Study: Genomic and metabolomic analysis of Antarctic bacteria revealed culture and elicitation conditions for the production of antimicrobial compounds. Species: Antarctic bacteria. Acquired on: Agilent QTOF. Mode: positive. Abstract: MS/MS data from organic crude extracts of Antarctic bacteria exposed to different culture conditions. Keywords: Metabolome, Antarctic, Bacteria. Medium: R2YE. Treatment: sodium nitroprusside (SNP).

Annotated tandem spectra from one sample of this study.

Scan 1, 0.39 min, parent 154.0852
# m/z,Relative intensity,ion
109.052,100.0,
154.085,62.8,precursor
136.076,36.7,C8H10NO+ loss of H2O
110.057,31.0,
112.071,12.8,
70.064,9.5,C4H8N+ loss of C4H4O2
108.043,9.0,C6H6NO+ loss of C2H6O
123.064,8.3,
67.042,5.5,
70.042,5.3,
129.048,5.2,
111.060,4.9,
139.038,4.2,
127.083,4.1,
-> Likely formula C8H11NO2 ([M+H]+, ion C8H12NO2+). Confidence 0.98.

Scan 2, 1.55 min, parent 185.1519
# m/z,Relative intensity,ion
185.153,100.0,precursor
95.084,30.9,C7H11+ loss of C4H10O2
93.067,15.6,
101.059,12.5,C5H9O2+ loss of C6H12
83.084,10.7,C6H11+ loss of C5H10O2
79.052,10.5,
97.062,10.0,
67.051,9.7,
81.070,9.4,C6H9+ loss of C5H12O2
121.099,9.4,
113.093,8.3,
107.085,7.3,C8H11+ loss of C3H10O2
109.103,6.1,
115.075,6.1,C6H11O2+ loss of C5H10
149.133,5.7,C11H17+ loss of 2 H2O
167.142,5.3,C11H19O+ loss of H2O
123.113,5.2,
57.065,5.0,
94.072,4.2,
71.048,4.1,C4H7O+ loss of C7H14O
83.049,3.8,C5H7O+ loss of C6H14O
97.099,3.2,C7H13+ loss of C4H8O2
167.060,3.1,
69.068,3.1,
110.100,2.8,
150.133,2.6,
122.106,2.4,
118.087,2.4,
-> The ion is C11H21O2+. Confidence 1.00.
Chance of each structure for C11H20O2 [M+H]+: delta-Undecalactone, CCCCCCC1CCCC(=O)O1 (0.10); 9-Methyldecano-4-lactone, CC(C)CCCCC1CCC(=O)O1 (0.04); gamma-Undecalactone, CCCCCCCC1CCC(=O)O1 (0.04); not listed (0.82)

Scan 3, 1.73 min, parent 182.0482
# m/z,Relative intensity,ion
134.045,100.0,C5H4N5+ loss of CH4S
182.048,76.8,precursor
165.021,13.3,C6H5N4S+ loss of NH3
167.022,8.8,
107.034,8.0,C4H3N4+ loss of C2H5NS
109.049,6.3,C4H5N4+ loss of C2H3NS
135.048,5.4,
-> Putatively 6-Methylthioguanine (C6H7N5S, [M+H]+): CSc1nc(N)nc2[nH]cnc12 Isomers are not excluded. Belongs to Organoheterocyclic compounds > Imidazopyrimidines.

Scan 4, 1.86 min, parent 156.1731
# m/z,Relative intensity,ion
156.174,100.0,precursor
55.055,93.6,C4H7+ loss of C6H15N
57.071,83.9,C4H9+ loss of C6H13N
58.065,69.7,C3H8N+ loss of C7H14
69.069,47.6,C5H9+ loss of C5H13N
103.051,32.8,
77.037,30.9,
129.068,29.1,
130.068,29.0,
143.071,22.3,
111.093,18.5,
118.055,17.3,
116.047,16.3,
142.086,16.2,
98.974,12.7,
55.074,12.2,
117.069,12.2,
72.083,9.6,
105.037,6.6,
111.054,6.1,
53.040,6.1,C4H5+ loss of C6H17N
128.058,5.1,
-> The ion is C10H22N+. Confidence 0.92.

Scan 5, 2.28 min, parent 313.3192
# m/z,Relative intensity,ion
142.159,100.0,C9H20N+ loss of C10H21NO
313.320,70.0,precursor
172.170,66.1,C10H22NO+ loss of C9H19N
57.069,30.4,C4H9+
71.086,26.4,C5H11+
60.043,19.5,C2H6NO+
173.170,15.9,
174.181,10.2,
268.265,8.5,C17H34NO+ loss of C2H7N
130.152,6.7,
143.158,6.4,
99.042,5.5,
300.074,4.1,
-> Likely formula C19H40N2O ([M+H]+, ion C19H41N2O+). Likely class: Carboxylic acids and derivatives. Confidence 0.91.
Chance of each structure for C19H40N2O [M+H]+: CCCCCCCCNCCC(=O)NCCCCCCCC (in silico) (0.10); not listed (0.90)

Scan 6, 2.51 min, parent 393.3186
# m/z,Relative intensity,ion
89.060,100.0,
133.084,45.5,
57.069,30.5,C4H9+
71.086,20.7,C5H11+
90.063,11.4,
85.100,11.3,C6H13+
91.073,8.6,
111.115,5.3,C8H15+
101.024,4.1,C4H5O3+
-> The ion is C21H45O6+. Likely class: Organooxygen compounds. Confidence 1.00.
